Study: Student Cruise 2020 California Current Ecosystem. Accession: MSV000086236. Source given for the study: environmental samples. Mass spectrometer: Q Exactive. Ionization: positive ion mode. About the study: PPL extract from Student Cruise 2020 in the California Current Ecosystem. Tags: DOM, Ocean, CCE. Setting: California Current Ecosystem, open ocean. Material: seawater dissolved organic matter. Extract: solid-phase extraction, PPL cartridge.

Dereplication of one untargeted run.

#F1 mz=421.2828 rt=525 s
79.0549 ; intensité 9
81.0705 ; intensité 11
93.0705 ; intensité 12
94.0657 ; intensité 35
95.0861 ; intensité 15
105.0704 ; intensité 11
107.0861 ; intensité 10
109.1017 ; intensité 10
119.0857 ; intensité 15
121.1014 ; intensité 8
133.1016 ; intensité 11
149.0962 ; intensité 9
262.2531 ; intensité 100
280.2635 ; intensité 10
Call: Likely formula C20H41N2O5P ([M+H]+, ion C20H42N2O5P+).
Candidates for C20H41N2O5P [M+H]+, with the chance of each: CCCCCCCCCC=CCCC=CC(O)C(N)COP(=O)(O)OCCN (in silico) (16%) | none of these (84%)

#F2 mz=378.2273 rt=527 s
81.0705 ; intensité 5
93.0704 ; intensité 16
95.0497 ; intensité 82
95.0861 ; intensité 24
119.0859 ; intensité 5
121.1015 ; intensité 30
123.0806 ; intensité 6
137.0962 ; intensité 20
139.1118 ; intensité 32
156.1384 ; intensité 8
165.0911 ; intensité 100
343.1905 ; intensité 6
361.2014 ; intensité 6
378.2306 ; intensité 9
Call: Assigned ions: 165.0911 C10H13O2+, 139.1118 C9H15O+, 95.0497 C6H7O+. Likely formula C21H28O5 ([M+NH4]+, ion C21H32NO5+).

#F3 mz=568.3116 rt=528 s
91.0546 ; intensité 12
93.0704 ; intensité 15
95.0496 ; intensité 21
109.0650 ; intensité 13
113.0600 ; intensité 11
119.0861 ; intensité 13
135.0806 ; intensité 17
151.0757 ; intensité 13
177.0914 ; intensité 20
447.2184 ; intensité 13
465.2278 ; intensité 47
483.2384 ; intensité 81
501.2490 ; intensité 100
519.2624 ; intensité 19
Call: Main product ions: 501.2490 C28H37O8+, 483.2384 C28H35O7+. Likely formula C29H42O10 ([M+NH4]+, ion C29H46NO10+).

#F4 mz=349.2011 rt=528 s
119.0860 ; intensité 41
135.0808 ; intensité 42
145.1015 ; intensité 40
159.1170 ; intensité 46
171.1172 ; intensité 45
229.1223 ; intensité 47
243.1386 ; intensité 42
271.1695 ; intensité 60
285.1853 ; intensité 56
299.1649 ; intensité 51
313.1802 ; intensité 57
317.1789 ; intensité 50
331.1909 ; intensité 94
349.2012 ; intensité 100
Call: Main product ions: 331.1909 C20H27O4+, 313.1802 C20H25O3+, 285.1853 C19H25O2+, 271.1695 C18H23O2+. Likely formula C20H28O5 ([M+H]+, ion C20H29O5+).

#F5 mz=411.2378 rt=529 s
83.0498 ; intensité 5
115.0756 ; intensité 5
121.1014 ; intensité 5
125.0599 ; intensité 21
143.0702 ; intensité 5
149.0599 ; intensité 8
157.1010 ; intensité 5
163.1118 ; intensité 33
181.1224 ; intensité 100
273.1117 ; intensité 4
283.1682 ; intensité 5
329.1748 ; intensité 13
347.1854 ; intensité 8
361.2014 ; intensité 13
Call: Assigned ions: 181.1224 C11H17O2+, 163.1118 C11H15O+. Likely formula C22H34O7 ([M+H]+, ion C22H35O7+).

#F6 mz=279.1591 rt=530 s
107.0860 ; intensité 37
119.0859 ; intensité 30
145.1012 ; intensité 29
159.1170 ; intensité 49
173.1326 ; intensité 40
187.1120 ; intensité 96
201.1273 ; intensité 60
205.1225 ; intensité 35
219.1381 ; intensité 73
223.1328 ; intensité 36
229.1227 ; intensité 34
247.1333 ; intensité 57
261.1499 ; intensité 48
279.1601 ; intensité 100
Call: Peaks explained: 247.1333 C15H19O3+, 219.1381 C14H19O2+, 201.1273 C14H17O+, 187.1120 C13H15O+. Composition C16H23O4+; not identified further.

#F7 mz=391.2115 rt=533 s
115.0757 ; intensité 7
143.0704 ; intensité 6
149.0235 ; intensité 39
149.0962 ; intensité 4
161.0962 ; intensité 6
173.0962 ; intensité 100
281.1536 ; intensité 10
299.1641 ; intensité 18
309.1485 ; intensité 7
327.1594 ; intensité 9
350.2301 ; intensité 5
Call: Assigned ions: 327.1594 C20H23O4+, 173.0962 C12H13O+, 149.0235 C8H5O3+. Likely formula C22H30O6 ([M+H]+, ion C22H31O6+).

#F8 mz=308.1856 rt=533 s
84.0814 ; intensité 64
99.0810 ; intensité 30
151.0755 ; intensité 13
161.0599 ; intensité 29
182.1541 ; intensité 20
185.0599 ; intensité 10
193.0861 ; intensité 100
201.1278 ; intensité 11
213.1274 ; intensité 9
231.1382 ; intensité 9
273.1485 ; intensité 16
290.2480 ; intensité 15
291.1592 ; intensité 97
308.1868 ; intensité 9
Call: Fragments: 291.1592 C17H23O4+, 193.0861 C11H13O3+. Composition C17H26NO4+; not identified further.

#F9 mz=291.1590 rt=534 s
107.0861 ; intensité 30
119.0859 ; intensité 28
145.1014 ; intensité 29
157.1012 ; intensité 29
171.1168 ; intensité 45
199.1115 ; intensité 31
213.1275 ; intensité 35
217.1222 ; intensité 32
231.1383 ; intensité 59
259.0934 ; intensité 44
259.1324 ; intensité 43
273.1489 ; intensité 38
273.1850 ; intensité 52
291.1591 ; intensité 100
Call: Assigned ions: 273.1489 C17H21O3+, 231.1383 C15H19O2+, 171.1168 C13H15+. Composition C17H23O4+; not identified further.

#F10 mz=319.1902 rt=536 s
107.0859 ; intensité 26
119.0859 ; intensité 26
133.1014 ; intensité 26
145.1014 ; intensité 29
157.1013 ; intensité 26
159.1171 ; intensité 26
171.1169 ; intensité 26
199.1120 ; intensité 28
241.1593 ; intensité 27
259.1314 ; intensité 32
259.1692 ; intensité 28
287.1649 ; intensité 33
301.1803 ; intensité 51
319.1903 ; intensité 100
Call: Peaks explained: 301.1803 C19H25O3+, 287.1649 C18H23O3+, 259.1692 C17H23O2+. Composition C19H27O4+; not identified further.

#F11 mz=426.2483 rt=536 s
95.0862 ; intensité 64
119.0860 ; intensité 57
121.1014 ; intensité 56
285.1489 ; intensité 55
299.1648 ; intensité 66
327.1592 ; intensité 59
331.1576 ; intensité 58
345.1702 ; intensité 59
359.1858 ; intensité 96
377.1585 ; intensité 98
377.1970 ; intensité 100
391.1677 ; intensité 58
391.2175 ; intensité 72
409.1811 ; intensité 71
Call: Fragment formulas: 377.1970 C21H29O6+, 359.1858 C21H27O5+, 299.1648 C19H23O3+, 95.0862 C7H11+. Likely formula C22H32O7 ([M+NH4]+, ion C22H36NO7+).

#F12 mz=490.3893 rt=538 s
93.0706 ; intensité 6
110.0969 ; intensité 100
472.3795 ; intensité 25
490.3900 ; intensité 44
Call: Peaks explained: 472.3795 C30H50NO3+, 110.0969 C7H12N+. Composition C30H52NO4+; not identified further.

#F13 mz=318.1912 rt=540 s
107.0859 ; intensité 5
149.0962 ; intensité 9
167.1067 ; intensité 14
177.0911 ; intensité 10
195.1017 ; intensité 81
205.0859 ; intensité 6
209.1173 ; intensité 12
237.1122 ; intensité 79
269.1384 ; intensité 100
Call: Main product ions: 269.1384 C14H21O5+, 237.1122 C13H17O4+, 167.1067 C10H15O2+. Likely formula C15H24O6 ([M+NH4]+, ion C15H28NO6+).

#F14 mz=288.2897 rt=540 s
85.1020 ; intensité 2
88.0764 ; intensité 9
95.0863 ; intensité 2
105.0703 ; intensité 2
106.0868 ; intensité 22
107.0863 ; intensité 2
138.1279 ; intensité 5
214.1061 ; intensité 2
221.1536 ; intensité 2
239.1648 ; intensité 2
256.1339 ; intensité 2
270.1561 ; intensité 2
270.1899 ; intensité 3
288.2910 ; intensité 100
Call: Main product ions: 106.0868 C4H12NO2+, 88.0764 C4H10NO+. Composition C17H38NO2+; not identified further.
Candidates for C17H34O2 [M+NH4]+, with the chance of each: Methyl hexadecanoate, CCCCCCCCCCCCCCCC(=O)OC (30%) | FA 17:0, CCCCCCCCCCCCCCCCC(=O)O (30%) | none of these (40%)

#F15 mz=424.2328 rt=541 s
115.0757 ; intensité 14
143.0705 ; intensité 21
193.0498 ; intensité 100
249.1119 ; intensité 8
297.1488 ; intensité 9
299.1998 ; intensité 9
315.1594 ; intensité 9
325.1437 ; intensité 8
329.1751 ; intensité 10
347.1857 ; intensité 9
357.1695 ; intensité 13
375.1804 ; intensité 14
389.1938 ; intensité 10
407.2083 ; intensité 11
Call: Likely formula C22H30O7 ([M+NH4]+, ion C22H34NO7+).

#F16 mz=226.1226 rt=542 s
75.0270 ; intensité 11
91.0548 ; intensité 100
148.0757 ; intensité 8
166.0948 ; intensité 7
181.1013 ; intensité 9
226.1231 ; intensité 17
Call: Fragment formulas: 181.1013 C14H13+, 148.0757 C9H10NO+, 91.0548 C7H7+. Composition C15H16NO+; not identified further.

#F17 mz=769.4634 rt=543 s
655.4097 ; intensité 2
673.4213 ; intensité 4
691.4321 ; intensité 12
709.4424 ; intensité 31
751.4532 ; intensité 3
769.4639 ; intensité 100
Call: No confident match or formula.

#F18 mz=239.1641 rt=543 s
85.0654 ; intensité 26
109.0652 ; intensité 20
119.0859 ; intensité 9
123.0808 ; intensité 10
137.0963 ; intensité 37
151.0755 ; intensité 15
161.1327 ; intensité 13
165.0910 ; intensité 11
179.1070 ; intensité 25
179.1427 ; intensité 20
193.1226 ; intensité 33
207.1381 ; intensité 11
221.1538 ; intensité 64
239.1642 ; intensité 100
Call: Assigned ions: 221.1538 C14H21O2+, 193.1226 C12H17O2+, 179.1070 C11H15O2+, 137.0963 C9H13O+, 109.0652 C7H9O+, 85.0654 C5H9O+. Likely formula C14H22O3 ([M+H]+, ion C14H23O3+).

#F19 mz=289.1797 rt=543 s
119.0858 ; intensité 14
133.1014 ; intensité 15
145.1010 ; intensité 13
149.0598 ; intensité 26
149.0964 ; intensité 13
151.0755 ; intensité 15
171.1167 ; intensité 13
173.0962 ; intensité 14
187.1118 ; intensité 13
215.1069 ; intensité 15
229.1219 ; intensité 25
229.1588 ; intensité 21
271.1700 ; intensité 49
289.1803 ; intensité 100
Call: Fragment formulas: 271.1700 C18H23O2+, 229.1588 C16H21O+, 151.0755 C9H11O2+, 149.0598 C9H9O2+. Composition C18H25O3+; not identified further.

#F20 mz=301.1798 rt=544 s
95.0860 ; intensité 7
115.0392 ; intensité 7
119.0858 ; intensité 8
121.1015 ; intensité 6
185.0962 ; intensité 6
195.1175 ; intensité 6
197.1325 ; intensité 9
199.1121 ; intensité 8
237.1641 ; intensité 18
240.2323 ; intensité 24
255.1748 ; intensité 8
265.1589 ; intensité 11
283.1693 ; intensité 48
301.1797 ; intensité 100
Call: Peaks explained: 283.1693 C19H23O2+, 265.1589 C19H21O+, 255.1748 C18H23O+, 237.1641 C18H21+, 199.1121 C14H15O+, 197.1325 C15H17+. Composition C19H25O3+; not identified further.

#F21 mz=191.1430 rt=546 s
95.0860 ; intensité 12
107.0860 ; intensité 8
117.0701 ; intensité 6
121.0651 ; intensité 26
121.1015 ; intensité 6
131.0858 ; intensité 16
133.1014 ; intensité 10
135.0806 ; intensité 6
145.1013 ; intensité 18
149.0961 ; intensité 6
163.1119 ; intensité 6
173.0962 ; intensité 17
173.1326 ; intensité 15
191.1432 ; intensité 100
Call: Fragments: 173.1326 C13H17+, 131.0858 C10H11+, 121.0651 C8H9O+, 95.0860 C7H11+. Composition C13H19O+; not identified further.

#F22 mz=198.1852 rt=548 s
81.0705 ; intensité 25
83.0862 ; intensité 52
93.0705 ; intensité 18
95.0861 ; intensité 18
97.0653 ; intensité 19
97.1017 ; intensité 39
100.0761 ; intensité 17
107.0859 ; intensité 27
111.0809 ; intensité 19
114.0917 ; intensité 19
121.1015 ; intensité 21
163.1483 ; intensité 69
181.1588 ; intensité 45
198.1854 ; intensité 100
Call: Fragments: 181.1588 C12H21O+, 163.1483 C12H19+, 97.1017 C7H13+, 83.0862 C6H11+. Level 3: related to the [M+H-H2O]+ ion of 3-hydroxylauric acid, CCCCCCCCCC(O)CC(=O)O, with +HN -O (-0.9840 Da). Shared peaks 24, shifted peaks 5. Ion formula C12H24NO+. Probably O replaced by NH (such as acid to amide); the site is not known.

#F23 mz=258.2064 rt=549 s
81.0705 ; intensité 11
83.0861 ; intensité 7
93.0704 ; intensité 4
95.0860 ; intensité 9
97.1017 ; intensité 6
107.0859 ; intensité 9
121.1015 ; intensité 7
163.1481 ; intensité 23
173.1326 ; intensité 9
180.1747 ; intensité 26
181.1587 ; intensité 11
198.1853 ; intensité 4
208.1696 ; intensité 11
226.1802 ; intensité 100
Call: Main product ions: 226.1802 C13H24NO2+, 180.1747 C12H22N+, 163.1481 C12H19+. Likely formula C14H27NO3 ([M+H]+, ion C14H28NO3+). Class: Fatty Acyls.
Candidates for C14H27NO3 [M+H]+, with the chance of each: COC(=O)CCCCCCCCCCCC(N)=O (in silico) (9%) | 14-amino-14-oxotetradecanoic acid, NC(=O)CCCCCCCCCCCCC(=O)O (in silico) (3%) | none of these (88%)

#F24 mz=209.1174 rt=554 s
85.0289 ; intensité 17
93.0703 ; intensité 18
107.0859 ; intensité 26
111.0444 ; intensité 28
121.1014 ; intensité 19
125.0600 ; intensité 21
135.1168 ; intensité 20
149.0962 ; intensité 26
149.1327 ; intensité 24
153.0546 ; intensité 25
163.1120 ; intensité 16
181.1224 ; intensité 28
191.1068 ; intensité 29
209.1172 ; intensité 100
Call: Fragments: 191.1068 C12H15O2+, 181.1224 C11H17O2+, 153.0546 C8H9O3+, 149.0962 C10H13O+, 111.0444 C6H7O2+, 107.0859 C8H11+. Composition C12H17O3+; not identified further.

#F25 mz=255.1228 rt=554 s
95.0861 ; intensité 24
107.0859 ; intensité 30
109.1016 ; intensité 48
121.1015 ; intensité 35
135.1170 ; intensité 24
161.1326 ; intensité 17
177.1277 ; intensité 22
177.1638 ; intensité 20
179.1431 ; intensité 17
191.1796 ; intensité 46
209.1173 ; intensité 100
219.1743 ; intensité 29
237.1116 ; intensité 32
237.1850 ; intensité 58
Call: Fragment formulas: 209.1173 C12H17O3+, 109.1016 C8H13+. Likely formula C13H18O5 ([M+H]+, ion C13H19O5+).

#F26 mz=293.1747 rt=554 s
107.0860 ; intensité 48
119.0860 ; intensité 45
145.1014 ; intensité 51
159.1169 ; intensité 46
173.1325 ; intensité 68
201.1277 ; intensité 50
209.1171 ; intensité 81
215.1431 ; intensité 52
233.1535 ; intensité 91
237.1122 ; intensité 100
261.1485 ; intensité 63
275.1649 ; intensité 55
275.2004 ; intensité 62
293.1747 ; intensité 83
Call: Composition C17H25O4+; not identified further.

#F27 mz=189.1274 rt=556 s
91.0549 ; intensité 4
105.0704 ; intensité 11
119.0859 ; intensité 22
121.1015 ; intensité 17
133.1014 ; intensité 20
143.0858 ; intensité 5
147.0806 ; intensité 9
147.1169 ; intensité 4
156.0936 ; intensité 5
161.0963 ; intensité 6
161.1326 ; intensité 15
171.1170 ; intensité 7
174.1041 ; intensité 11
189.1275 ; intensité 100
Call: Composition C13H17O+; not identified further.

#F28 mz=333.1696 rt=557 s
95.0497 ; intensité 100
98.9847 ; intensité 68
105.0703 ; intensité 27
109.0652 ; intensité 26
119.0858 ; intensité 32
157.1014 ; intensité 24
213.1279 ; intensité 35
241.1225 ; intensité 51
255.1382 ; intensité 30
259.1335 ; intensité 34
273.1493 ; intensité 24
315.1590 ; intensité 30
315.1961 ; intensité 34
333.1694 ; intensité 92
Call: Assigned ions: 241.1225 C16H17O2+, 213.1279 C15H17O+, 95.0497 C6H7O+. Composition C19H25O5+; not identified further.

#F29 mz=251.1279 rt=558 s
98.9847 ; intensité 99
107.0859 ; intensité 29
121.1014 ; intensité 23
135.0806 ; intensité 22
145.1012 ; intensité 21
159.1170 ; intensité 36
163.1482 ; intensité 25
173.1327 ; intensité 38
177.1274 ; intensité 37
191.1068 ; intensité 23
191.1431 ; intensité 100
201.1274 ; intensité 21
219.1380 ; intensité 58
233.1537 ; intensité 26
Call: Peaks explained: 191.1068 C12H15O2+, 177.1274 C12H17O+, 173.1327 C13H17+, 163.1482 C12H19+, 159.1170 C12H15+, 107.0859 C8H11+. Composition C14H19O4+; not identified further.

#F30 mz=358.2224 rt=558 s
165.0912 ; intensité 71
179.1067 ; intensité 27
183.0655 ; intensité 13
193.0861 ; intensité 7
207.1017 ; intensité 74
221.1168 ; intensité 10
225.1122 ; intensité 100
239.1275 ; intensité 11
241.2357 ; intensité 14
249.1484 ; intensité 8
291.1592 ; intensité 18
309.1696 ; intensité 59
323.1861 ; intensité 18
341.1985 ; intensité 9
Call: Fragments: 323.1861 C18H27O5+, 225.1122 C12H17O4+, 179.1067 C11H15O2+, 165.0912 C10H13O2+. Likely formula C18H28O6 ([M+NH4]+, ion C18H32NO6+).

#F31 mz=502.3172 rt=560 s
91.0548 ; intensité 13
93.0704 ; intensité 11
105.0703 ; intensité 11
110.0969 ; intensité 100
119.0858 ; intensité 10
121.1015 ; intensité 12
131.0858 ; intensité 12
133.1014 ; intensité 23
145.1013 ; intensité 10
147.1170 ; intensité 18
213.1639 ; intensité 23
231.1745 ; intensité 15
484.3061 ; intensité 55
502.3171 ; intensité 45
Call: Fragments: 484.3061 C29H42NO5+, 213.1639 C16H21+, 110.0969 C7H12N+. Composition C29H44NO6+; not identified further.

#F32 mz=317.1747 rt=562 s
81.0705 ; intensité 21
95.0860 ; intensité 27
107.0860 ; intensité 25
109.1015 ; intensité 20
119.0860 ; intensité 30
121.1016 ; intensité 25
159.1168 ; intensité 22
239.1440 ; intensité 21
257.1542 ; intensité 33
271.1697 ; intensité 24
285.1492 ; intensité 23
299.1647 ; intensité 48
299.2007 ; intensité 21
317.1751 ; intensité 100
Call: Fragment formulas: 299.1647 C19H23O3+, 257.1542 C17H21O2+. Composition C19H25O4+; not identified further.

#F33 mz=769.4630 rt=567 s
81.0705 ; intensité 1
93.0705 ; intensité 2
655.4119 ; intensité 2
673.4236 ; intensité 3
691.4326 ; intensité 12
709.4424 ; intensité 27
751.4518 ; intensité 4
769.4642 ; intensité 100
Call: Unknown.
